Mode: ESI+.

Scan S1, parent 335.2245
> 30 % at m/z 73.0651 [C4H9O+]; 79.0545 [C6H7+]; 81.0701 [C6H9+]; 85.0649 [C5H9O+]; 87.0806 [C5H11O+]; 91.0543 [C7H7+]; 93.0700 [C7H9+]; 95.0856 [C7H11+]; 99.0805 [C6H11O+]; 105.0699 [C8H9+]; 107.0856 [C8H11+]; 119.0856 [C9H11+]; 121.1012 [C9H13+]; 133.1013 [C10H13+]; 135.1169 [C10H15+]; 145.1013 [C11H13+]; 147.1170 [C11H15+]; 303.2316.
5–30 % at m/z 83.0857 [C6H11+]; 109.1013 [C8H13+]; 117.0699 [C9H9+]; 121.0649 [C8H9O+]; 123.0806 [C8H11O+]; 131.0856 [C10H11+]; 137.0962 [C9H13O+]; 159.1171 [C12H15+]; 163.1119 [C11H15O+]; 275.2002.
Which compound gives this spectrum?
Level 4: C17H34O4S | [M+H]+. Eluted at 12.7 min.

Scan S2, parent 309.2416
> 30 % at m/z 79.0544 [C6H7+]; 81.0700 [C6H9+]; 91.0542 [C7H7+]; 93.0699 [C7H9+]; 95.0491 [C6H7O+]; 95.0855 [C7H11+]; 97.0648 [C6H9O+]; 97.1011 [C7H13+]; 105.0698 [C8H9+]; 107.0855 [C8H11+]; 109.1012 [C8H13+]; 119.0855 [C9H11+]; 121.1012 [C9H13+]; 125.0961 [C8H13O+]; 133.1011 [C10H13+]; 135.1167 [C10H15+]; 145.1012 [C11H13+]; 277.2159.
5–30 % at m/z 83.0856 [C6H11+]; 109.0649 [C7H9O+]; 131.0856 [C10H11+]; 147.1168 [C11H15+]; 149.1324 [C11H17+]; 151.1120 [C10H15O+]; 157.1013 [C12H13+]; 159.1168 [C12H15+]; 161.1326 [C12H17+]; 309.2425 [C19H33O3+ precursor].
What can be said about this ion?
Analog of FA 18:2;O; mass difference +12.0000, +C. That gives C19H32O3 ([M+H]+). Treat the relationship as a lead only. Eluted at 12.5 min.

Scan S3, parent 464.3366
> 30 % at m/z 464.3369 [C27H46NO5+ precursor].
5–30 % at m/z 79.0544 [C6H7+]; 81.0700 [C6H9+]; 91.0542 [C7H7+]; 93.0699 [C7H9+]; 95.0491 [C6H7O+]; 95.0855 [C7H11+]; 97.1012 [C7H13+]; 107.0855 [C8H11+]; 109.1011 [C8H13+]; 119.0855 [C9H11+]; 125.0961 [C8H13O+]; 154.1226 [C9H16NO+]; 163.1116 [C11H15O+]; 172.1331 [C9H18NO2+].
≤ 5 % at m/z 81.0336 [C5H5O+]; 83.0856 [C6H11+]; 105.0699 [C8H9+]; 121.1011 [C9H13+]; 131.0855 [C10H11+]; 133.1012 [C10H13+]; 145.1013 [C11H13+]; 147.1166 [C11H15+]; 149.0961 [C10H13O+]; 223.1330 [C13H19O3+]; 275.2004 [C18H27O2+]; 292.2260 [C18H30NO2+]; 446.3269 [C27H44NO4+ (H2O lost)].
Best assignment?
Tentative composition C27H46NO5+. Eluted at 12.5 min.

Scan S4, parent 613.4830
> 30 % at m/z 81.0701 [C6H9+]; 93.0699 [C7H9+]; 95.0856 [C7H11+]; 107.0856 [C8H11+]; 109.1013 [C8H13+]; 119.0856 [C9H11+]; 613.4842 [C39H65O5+ precursor].
5–30 % at m/z 79.0544 [C6H7+]; 91.0543 [C7H7+]; 105.0700 [C8H9+]; 121.1013 [C9H13+]; 123.1169 [C9H15+]; 131.0857 [C10H11+]; 133.1013 [C10H13+]; 135.1168 [C10H15+]; 145.1013 [C11H13+]; 147.1169 [C11H15+]; 149.1327 [C11H17+]; 159.1170 [C12H15+]; 161.1325 [C12H17+]; 171.1168 [C13H15+]; 173.1325 [C13H17+]; 259.2054 [C18H27O+]; 261.2210 [C18H29O+]; 335.2581 [C21H35O3+]; 337.2742 [C21H37O3+]; 447.3479 [C28H47O4+]; 595.4744 [C39H63O4+ (H2O lost)].
What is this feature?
Composition C39H65O5+; not identified further. Class: Glycerolipids. Eluted at 12.6 min.

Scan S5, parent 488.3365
> 30 % at m/z 442.3318 [C28H44NO3+ (CH2O2 lost)]; 488.3372 [C29H46NO5+ precursor].
5–30 % at m/z 79.0544 [C6H7+]; 81.0701 [C6H9+]; 91.0542 [C7H7+]; 93.0699 [C7H9+]; 95.0855 [C7H11+]; 97.1011 [C7H13+]; 103.0541 [C8H7+]; 105.0700 [C8H9+]; 107.0855 [C8H11+]; 109.1013 [C8H13+]; 119.0728; 120.0808 [C8H10N+]; 130.0653 [C9H8N+]; 132.0807 [C9H10N+]; 194.1176 [C11H16NO2+]; 277.2154 [C18H29O2+]; 284.1638 [C18H22NO2+]; 376.2113 [C21H30NO5+]; 396.2889 [C26H38NO2+ (C3H8O3 lost)]; 414.2999 [C26H40NO3+ (C3H6O2 lost)]; 470.3264 [C29H44NO4+ (H2O lost)].
≤ 5 % at m/z 117.0697 [C9H9+]; 125.0962 [C8H13O+]; 166.0862 [C9H12NO2+]; 312.1947 [C20H26NO2+]; 424.3250.
Which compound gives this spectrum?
Composition C29H46NO5+; not identified further. Eluted at 12.5 min.

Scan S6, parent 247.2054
> 30 % at m/z 93.0699 [C7H9+]; 247.2055 [C17H27O+ precursor].
5–30 % at m/z 79.0544 [C6H7+]; 81.0700 [C6H9+]; 85.0648 [C5H9O+]; 91.0541 [C7H7+]; 95.0855 [C7H11+]; 97.0284; 105.0698 [C8H9+]; 107.0855 [C8H11+]; 109.1012 [C8H13+]; 117.0700 [C9H9+]; 119.0855 [C9H11+]; 121.1012 [C9H13+]; 124.0872; 131.0855 [C10H11+]; 133.1012 [C10H13+]; 135.0803 [C9H11O+]; 135.1167 [C10H15+]; 137.0961 [C9H13O+]; 145.1012 [C11H13+]; 147.1167 [C11H15+]; 149.0963 [C10H13O+ (C7H14 lost)]; 149.1325 [C11H17+ (C6H10O lost)]; 159.1169 [C12H15+ (C5H12O lost)]; 173.1321 [C13H17+ (C4H10O lost)]; 177.1275 [C12H17O+ (C5H10 lost)]; 229.1950 [C17H25+ (H2O lost)].
Identity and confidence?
Composition C17H27O+; not identified further. Eluted at 12.5 min.

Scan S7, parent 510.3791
> 30 % at m/z 95.0856 [C7H11+]; 212.1647 [C12H22NO2+]; 356.2438 [C19H34NO5+]; 510.3809 [C29H52NO6+ precursor].
5–30 % at m/z 71.0858 [C5H11+]; 79.0544 [C6H7+]; 81.0701 [C6H9+]; 93.0699 [C7H9+]; 97.1013 [C7H13+]; 98.0602 [C5H8NO+]; 99.0806 [C6H11O+]; 109.1012 [C8H13+]; 113.0962 [C7H13O+]; 139.1120 [C9H15O+]; 194.1538 [C12H20NO+]; 240.1958 [C14H26NO2+]; 292.2271 [C18H30NO2+]; 293.2105 [C18H29O3+]; 310.2369 [C18H32NO3+]; 320.2229 [C19H30NO3+]; 322.2737 [C20H36NO2+]; 447.3464 [C28H47O4+ (CH5NO2 lost)]; 464.3379 [C27H46NO5+ (C2H6O lost)]; 492.3692 [C29H50NO5+ (H2O lost)].
≤ 5 % at m/z 119.0856 [C9H11+]; 125.0963 [C8H13O+]; 154.1228 [C9H16NO+]; 166.1597 [C11H20N+].
Which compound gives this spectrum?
Composition C29H52NO6+; not identified further. Eluted at 12.7 min.

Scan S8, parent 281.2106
> 30 % at m/z 79.0545 [C6H7+]; 81.0701 [C6H9+]; 91.0543 [C7H7+]; 93.0699 [C7H9+]; 95.0856 [C7H11+]; 105.0700 [C8H9+]; 107.0855 [C8H11+]; 117.0699 [C9H9+]; 119.0856 [C9H11+]; 121.1012 [C9H13+]; 131.0856 [C10H11+]; 133.1012 [C10H13+]; 199.1482; 235.1694; 253.1794.
5–30 % at m/z 83.0856 [C6H11+]; 97.0648 [C6H9O+]; 97.1012 [C7H13+]; 109.0649 [C7H9O+]; 109.1013 [C8H13+]; 123.0805 [C8H11O+]; 129.0700 [C10H9+]; 135.1169 [C10H15+]; 137.0961 [C9H13O+]; 143.0855 [C11H11+]; 157.1013; 189.1639; 217.1590.
Best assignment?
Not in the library, but it fragments like 8-[3-oxo-2-[(E)-pent-2-enyl]cyclopenten-1-yl]octanoic acid (CCC=CCC1=C(CCCCCCCC(=O)O)CCC1=O) offset by -12.0000 = -C. So [M+H]+ of C17H28O3. The formula is firmer than the structure. Eluted at 12.6 min.

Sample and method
Source: Solanum lycopersicum
Instrument: Q Exactive
Preparation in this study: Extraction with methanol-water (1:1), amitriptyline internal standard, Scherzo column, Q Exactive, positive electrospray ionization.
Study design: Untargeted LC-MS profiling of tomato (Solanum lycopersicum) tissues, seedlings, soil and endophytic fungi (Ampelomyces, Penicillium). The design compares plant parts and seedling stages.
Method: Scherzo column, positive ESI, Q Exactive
Material: Seedling
Time: 24h
Extract: methanol-water (1:1)
Project: Tomato Endophyte Positive Mode
